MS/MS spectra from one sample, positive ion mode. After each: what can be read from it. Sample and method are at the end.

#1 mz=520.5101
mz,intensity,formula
55.055,17,C4H7+
56.050,8,C3H6N+
57.071,11,C4H9+
67.055,22,C5H7+
69.071,15,C5H9+
70.066,12,C4H8N+
71.086,7,C5H11+
79.055,9,C6H7+
81.070,20,C6H9+
82.066,17,C5H8N+
83.086,8,C6H11+
84.081,9,C5H10N+
86.097,23,
93.070,10,C7H9+
95.086,16,C7H11+
104.107,40,
113.000,10,
125.000,10,
148.004,12,
169.026,9,
184.073,36,
252.268,8,C17H34N+
264.268,100,C18H34N+
265.272,16,
280.262,11,
282.278,10,C18H36NO+
502.498,14,C34H64NO+ (loss of H2O)
520.509,28,C34H66NO2+ precursor
Annotation: Level 3: Cer 18:1;O2/16:0 | C34H67NO3 | [M+H-H2O]+. Double-bond positions are not determined. RT = 351 s

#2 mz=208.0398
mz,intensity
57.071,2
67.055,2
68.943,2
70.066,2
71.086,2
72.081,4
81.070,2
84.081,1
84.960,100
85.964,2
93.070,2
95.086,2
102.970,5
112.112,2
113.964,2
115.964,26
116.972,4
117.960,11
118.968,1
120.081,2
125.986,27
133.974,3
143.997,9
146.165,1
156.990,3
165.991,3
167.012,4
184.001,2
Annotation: Unknown. RT = 355 s

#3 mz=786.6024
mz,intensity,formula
56.050,2,
60.081,6,C3H10N+
70.066,8,C4H8N+
71.073,3,
72.081,2,
84.045,2,
84.081,5,C5H10N+
86.097,32,C5H12N+
98.984,4,
104.107,2,
110.072,2,
120.081,1,
125.000,19,C2H6O4P+
129.102,2,
184.073,100,C5H15NO4P+
185.077,3,
603.536,1,
Annotation: Fragments are those of a phosphatidylcholine. Mass fits PC 36:2, C44H84NO8P, as [M+H]+. RT = 355 s

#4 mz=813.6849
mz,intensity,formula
57.071,1,
60.081,6,C3H10N+
67.055,2,
70.066,2,
71.073,3,
81.070,1,
86.097,30,C5H12N+
87.100,2,
91.055,1,
95.086,2,
98.984,3,
104.107,3,
120.966,1,
125.000,20,C2H6O4P+
184.073,100,C5H15NO4P+
185.077,5,
207.998,4,
341.303,1,
627.532,2,
629.548,1,
Annotation: Level 3: SM 42:2;O2 | C47H93N2O6P | [M+H]+. RT = 350 s

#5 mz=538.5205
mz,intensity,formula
55.055,9,C4H7+
56.050,13,C3H6N+
57.070,10,C4H9+
60.045,9,C2H6NO+
67.055,10,C5H7+
69.070,14,C5H9+
70.066,48,C4H8N+
71.086,9,C5H11+
72.081,19,C4H10N+
79.055,9,C6H7+
81.070,10,C6H9+
82.066,21,C5H8N+
83.086,10,C6H11+
84.045,10,C4H6NO+
84.081,41,C5H10N+
86.097,26,
93.070,5,C7H9+
95.086,12,C7H11+
104.107,12,
110.071,20,
116.034,9,C4H6NO3+
129.102,19,
148.004,9,
184.073,9,
252.267,5,
264.268,100,C18H34N+
265.271,14,
282.279,14,C18H36NO+
Annotation: Cer 18:1;O2/16:0, C34H67NO3, [M+H]+; ceramide by its class-specific fragments. RT = 353 s

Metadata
Organism or sample type: Mus musculus
Acquired on: Q Exactive Plus
Preparation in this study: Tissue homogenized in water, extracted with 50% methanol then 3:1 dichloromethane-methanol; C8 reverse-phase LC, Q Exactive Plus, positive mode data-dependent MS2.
Treatment: carnitine
Time: 10 days of treatment
Health: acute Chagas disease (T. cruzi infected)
Intestine segment position: C
Material: large intestine tissue
Data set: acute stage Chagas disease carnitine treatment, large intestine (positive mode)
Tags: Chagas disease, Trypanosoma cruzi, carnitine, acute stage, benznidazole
